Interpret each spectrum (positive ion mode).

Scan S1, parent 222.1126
m/z 58.066 intensidad 19 = C3H8N+
m/z 84.081 intensidad 26 = C5H10N+
m/z 86.097 intensidad 34 = C5H12N+
m/z 104.053 intensidad 22
m/z 113.071 intensidad 23
m/z 120.081 intensidad 57 = C8H10N+
m/z 130.065 intensidad 19 = C9H8N+ (C3H8O3 lost)
m/z 134.060 intensidad 45 = C8H8NO+ (C4H8O2 lost)
m/z 158.096 intensidad 23 = C11H12N+ (CH2O2 + H2O lost)
m/z 164.074 intensidad 19
m/z 176.071 intensidad 37 = C10H10NO2+ (C2H6O lost)
m/z 176.107 intensidad 100 = C11H14NO+ (CH2O2 lost)
m/z 178.122 intensidad 23 = C11H16NO+ (CO2 lost)
m/z 222.113 intensidad 56 = precursor
Result: C12H16NO3+; most likely C12H15NO3 as [M+H]+. No structure assigned. Confidence 0.89. Eluted at 41 s.

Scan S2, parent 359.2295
m/z 70.065 intensidad 31 = C4H8N+
m/z 72.081 intensidad 59 = C4H10N+
m/z 74.060 intensidad 11 = C3H8NO+
m/z 84.045 intensidad 14 = C4H6NO+
m/z 84.081 intensidad 58 = C5H10N+
m/z 86.097 intensidad 100 = C5H12N+
m/z 110.071 intensidad 11 = C5H8N3+
m/z 114.066 intensidad 13 = C4H8N3O+
m/z 129.102 intensidad 72 = C6H13N2O+
m/z 130.050 intensidad 27 = C5H8NO3+
m/z 130.086 intensidad 14 = C6H12NO2+
m/z 147.076 intensidad 50 = C5H11N2O3+
m/z 185.165 intensidad 39 = C10H21N2O+
m/z 213.160 intensidad 15 = C11H21N2O2+
Result: C16H31N4O5+; most likely C16H30N4O5 as [M+H]+. No structure assigned. Likely class: Polypeptides. Confidence 0.97. Eluted at 35 s.

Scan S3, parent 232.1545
m/z 60.081 intensidad 10 = C3H10N+
m/z 74.060 intensidad 9 = C3H8NO+
m/z 85.029 intensidad 100 = C4H5O2+
m/z 86.096 intensidad 42 = C5H12N+
m/z 87.100 intensidad 5
m/z 173.081 intensidad 16 = C8H13O4+ (C3H9N lost)
m/z 232.154 intensidad 32 = precursor
Result: Level 3: CAR 4:0 | C11H21NO4 | [M+H]+. Branching and the place of the chain on the backbone are not determined. Eluted at 36 s.

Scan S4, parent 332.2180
m/z 70.066 intensidad 6 = C4H8N+
m/z 72.081 intensidad 29 = C4H10N+
m/z 84.081 intensidad 13 = C5H10N+
m/z 86.097 intensidad 100 = C5H12N+
m/z 90.055 intensidad 5 = C3H8NO2+
m/z 114.066 intensidad 9 = C4H8N3O+
m/z 149.060 intensidad 6 = C9H9O2+
m/z 185.165 intensidad 37 = C10H21N2O+
m/z 186.124 intensidad 7 = C8H16N3O2+
m/z 199.181 intensidad 10 = C11H23N2O+
m/z 201.087 intensidad 5 = C8H13N2O4+
m/z 213.160 intensidad 13 = C11H21N2O2+
m/z 215.140 intensidad 9 = C10H19N2O3+
m/z 243.134 intensidad 5 = C11H19N2O4+ (C4H11NO lost)
Result: C15H30N3O5+; most likely C15H29N3O5 as [M+H]+. No structure assigned. Confidence 0.97. Eluted at 39 s.
Structure candidates for C15H29N3O5 [M+H]+, most likely first: Leu-Val-Thr, CC(C)CC(N)C(=O)NC(C(=O)NC(C(=O)O)C(C)O)C(C)C 0.09 | Ile-Val-Thr, CCC(C)C(N)C(=O)NC(C(=O)NC(C(=O)O)C(C)O)C(C)C 0.03 | other 0.88

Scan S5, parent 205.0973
m/z 118.065 intensidad 10 = C8H8N+ (C3H5NO2 lost)
m/z 132.081 intensidad 5 = C9H10N+ (C2H3NO2 lost)
m/z 144.081 intensidad 13 = C10H10N+ (CH3NO2 lost)
m/z 146.060 intensidad 82 = C9H8NO+ (C2H5NO lost)
m/z 147.064 intensidad 4
m/z 159.092 intensidad 8 = C10H11N2+ (CH2O2 lost)
m/z 170.060 intensidad 4 = C11H8NO+ (H2O + NH3 lost)
m/z 188.071 intensidad 100 = C11H10NO2+ (NH3 lost)
m/z 189.074 intensidad 6
Result: Tryptophan, C11H12N2O2, [M+H]+, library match (level 2). SMILES NC(Cc1c[nH]c2ccccc12)C(=O)O The isomer O=C(O)CNCc1c[nH]c2ccccc12 fits about as well. Belongs to Indoles and derivatives. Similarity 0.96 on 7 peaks. Eluted at 47 s.

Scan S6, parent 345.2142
m/z 70.066 intensidad 47 = C4H8N+
m/z 72.081 intensidad 81 = C4H10N+
m/z 84.044 intensidad 12 = C4H6NO+
m/z 84.081 intensidad 33 = C5H10N+
m/z 86.097 intensidad 100 = C5H12N+
m/z 116.071 intensidad 32 = C5H10NO2+
m/z 118.086 intensidad 38 = C5H12NO2+
m/z 157.134 intensidad 12 = C8H17N2O+
m/z 182.129 intensidad 33 = C9H16N3O+
m/z 183.114 intensidad 32 = C9H15N2O2+
m/z 185.165 intensidad 23 = C10H21N2O+
m/z 200.139 intensidad 14 = C9H18N3O2+
m/z 231.097 intensidad 17 = C9H15N2O5+
m/z 327.203 intensidad 15 = C15H27N4O4+ (H2O lost)
Result: C15H29N4O5+; most likely C15H28N4O5 as [M+H]+. No structure assigned. Confidence 0.96. Eluted at 40 s.

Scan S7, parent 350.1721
m/z 70.065 intensidad 100 = C4H8N+
m/z 72.081 intensidad 18 = C4H10N+
m/z 84.081 intensidad 41 = C5H10N+
m/z 86.096 intensidad 43 = C5H12N+
m/z 116.071 intensidad 14 = C5H10NO2+
m/z 120.081 intensidad 17 = C8H10N+
m/z 128.070 intensidad 16 = C6H10NO2+
m/z 130.086 intensidad 14 = C6H12NO2+
m/z 141.102 intensidad 33 = C7H13N2O+
m/z 169.097 intensidad 19 = C8H13N2O2+
m/z 169.133 intensidad 15 = C9H17N2O+
m/z 217.137 intensidad 22
m/z 279.134 intensidad 15 = C14H19N2O4+ (C3H5NO lost)
m/z 350.172 intensidad 46 = precursor
Result: C17H24N3O5+; most likely C17H23N3O5 as [M+H]+. No structure assigned. Confidence 0.92. Eluted at 39 s.
Structure candidates for C17H23N3O5 [M+H]+, most likely first: Ala-Pro-Tyr, CC(N)C(=O)N1CCCC1C(=O)NC(Cc1ccc(O)cc1)C(=O)O 0.10 | other 0.90

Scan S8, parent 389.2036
m/z 70.066 intensidad 11 = C4H8N+
m/z 72.081 intensidad 11 = C4H10N+
m/z 84.045 intensidad 78 = C4H6NO+
m/z 84.081 intensidad 13 = C5H10N+
m/z 86.097 intensidad 95 = C5H12N+
m/z 102.055 intensidad 37 = C4H8NO2+
m/z 129.066 intensidad 100 = C5H9N2O2+
m/z 132.102 intensidad 35 = C6H14NO2+
m/z 147.076 intensidad 15 = C5H11N2O3+
m/z 195.077 intensidad 14 = C9H11N2O3+
m/z 197.129 intensidad 25 = C10H17N2O2+
m/z 212.103 intensidad 20 = C9H14N3O3+
m/z 240.098 intensidad 64 = C10H14N3O4+
m/z 243.134 intensidad 21 = C11H19N2O4+
Result: C16H29N4O7+; most likely C16H28N4O7 as [M+H]+. No structure assigned. Confidence 0.96. Eluted at 42 s.
Structure candidates for C16H28N4O7 [M+H]+, most likely first: Gln-Glu-Ile, CCC(C)C(NC(=O)C(CCC(=O)O)NC(=O)C(N)CCC(N)=O)C(=O)O 0.06 | Glu-Gln-Ile, CCC(C)C(NC(=O)C(CCC(N)=O)NC(=O)C(N)CCC(=O)O)C(=O)O 0.04 | other 0.90
